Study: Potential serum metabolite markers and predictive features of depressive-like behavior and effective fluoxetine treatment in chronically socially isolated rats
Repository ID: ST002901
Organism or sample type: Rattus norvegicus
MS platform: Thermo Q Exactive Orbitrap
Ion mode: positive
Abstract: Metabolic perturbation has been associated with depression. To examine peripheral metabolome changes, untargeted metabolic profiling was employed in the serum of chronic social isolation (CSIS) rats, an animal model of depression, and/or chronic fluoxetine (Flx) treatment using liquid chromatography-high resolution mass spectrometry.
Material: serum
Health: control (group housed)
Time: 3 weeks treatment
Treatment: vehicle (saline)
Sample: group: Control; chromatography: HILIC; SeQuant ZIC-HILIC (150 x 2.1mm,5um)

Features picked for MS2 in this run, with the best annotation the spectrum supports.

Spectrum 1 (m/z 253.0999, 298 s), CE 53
large at m/z 103.0545 [C8H7+] / 117.0576 [C8H7N+•] / 120.0812 [C8H10N+] / 130.0655 [C9H8N+] / 132.0812 [C9H10N+] / 191.0642 [C10H11N2S+ (C2H6O2 lost)] / 253.1010 [precursor].
medium at m/z 91.0545 [C7H7+] / 95.0493 [C6H7O+] / 105.0702 [C8H9+] / 131.0734 [C9H9N+•] / 162.0384 [C9H8NS+ (C3H9NO2 lost)] / 164.0533 [C9H10NS+ (C3H7NO2 lost)] / 180.0484 [C9H10NOS+ (C3H7NO lost)].
Call: Likely formula C12H16N2O2S ([M+H]+, ion C12H17N2O2S+). Confidence 0.92.

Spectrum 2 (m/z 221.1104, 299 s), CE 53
large at m/z 71.9904 [C2H2NS+] / 90.0375 [C3H8NS+].
medium at m/z 62.0066 [CH4NS+] / 91.9496 / 124.9757 / 195.9513.
Call: [M+H]+ of C12H16N2S: Xylazine, Cc1cccc(C)c1NC1=NCCCS1, or an isomer much like it. Class: Benzene and substituted derivatives. Confidence 0.91.
Possible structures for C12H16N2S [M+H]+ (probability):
0.45 Xylazine, Cc1cccc(C)c1NC1=NCCCS1
0.55 other

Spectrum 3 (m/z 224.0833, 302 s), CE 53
large at m/z 125.0157 [C7H6Cl+ (C5H9NO lost)].
medium at m/z 207.0575 [C12H12ClO+ (NH3 lost)].
small at m/z 67.0546 [C5H7+] / 72.9375 / 89.0391 [C7H5+] / 99.0001 [C5H4Cl+] / 115.0548 [C9H7+] / 116.0625 / 128.0625 / 152.0631 / 153.0701 / 165.0107 [C9H6ClO+ (C3H9N lost)] / 179.0620 [C11H12Cl+ (CH3NO lost)] / 224.0843 [precursor].
Call: The ion is C12H15ClNO+. Class: Benzene and substituted derivatives. Confidence 1.00.

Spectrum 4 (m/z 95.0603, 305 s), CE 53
large at m/z 54.0344 [C3H4N+ (C2H3N lost)].
small at m/z 55.0422.
Call: The ion is C5H7N2+. Confidence 0.97.

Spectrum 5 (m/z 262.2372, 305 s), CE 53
large at m/z 88.0759 [C4H10NO+] / 262.2379 [precursor].
medium at m/z 70.0655 [C4H8N+] / 200.2010 [C12H26NO+ (C2H6O2 lost)] / 214.2170 [C13H28NO+ (CH4O2 lost)].
small at m/z 56.0501 [C3H6N+] / 57.0703 [C4H9+] / 86.9952 / 102.0914 [C5H12NO+] / 117.0985 / 127.9411.
Call: The ion is C14H32NO3+. Class: Organonitrogen compounds. Confidence 0.99.

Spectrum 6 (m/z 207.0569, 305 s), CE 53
large at m/z 125.0156 [C7H6Cl+ (C5H6O lost)].
medium at m/z 207.0580 [precursor].
small at m/z 65.0388 [C5H5+] / 89.0388 [C7H5+] / 95.0492 [C6H7O+] / 102.0467 / 115.0548 [C9H7+ (C3H5ClO lost)] / 116.0625 / 128.0625 / 129.0712 [C10H9+ (C2H3ClO lost)] / 130.0777 / 145.8476 / 165.0110 [C9H6ClO+ (C3H6 lost)] / 179.0631 [C11H12Cl+ (CO lost)].
Call: The ion is C12H12ClO+. Confidence 0.99.

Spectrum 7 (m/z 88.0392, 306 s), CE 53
large at m/z 71.0131 [C3H3O2+ (NH3 lost)].
medium at m/z 88.0398 [precursor].
small at m/z 64.8841 / 65.0664 / 70.0293 / 70.0655 / 76.9807.
Call: The ion is C3H6NO2+. Confidence 1.00.

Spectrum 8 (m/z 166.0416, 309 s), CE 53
large at m/z 125.0158 [C7H6Cl+ (C2H3N lost)].
medium at m/z 89.0387 [C7H5+ (C2H4ClN lost)].
small at m/z 59.0626 / 63.0232 / 90.0468 [C7H6+•] / 95.9087 / 98.9999 [C5H4Cl+ (C4H5N lost)].
Call: The ion is C9H9ClN+. Confidence 0.99.
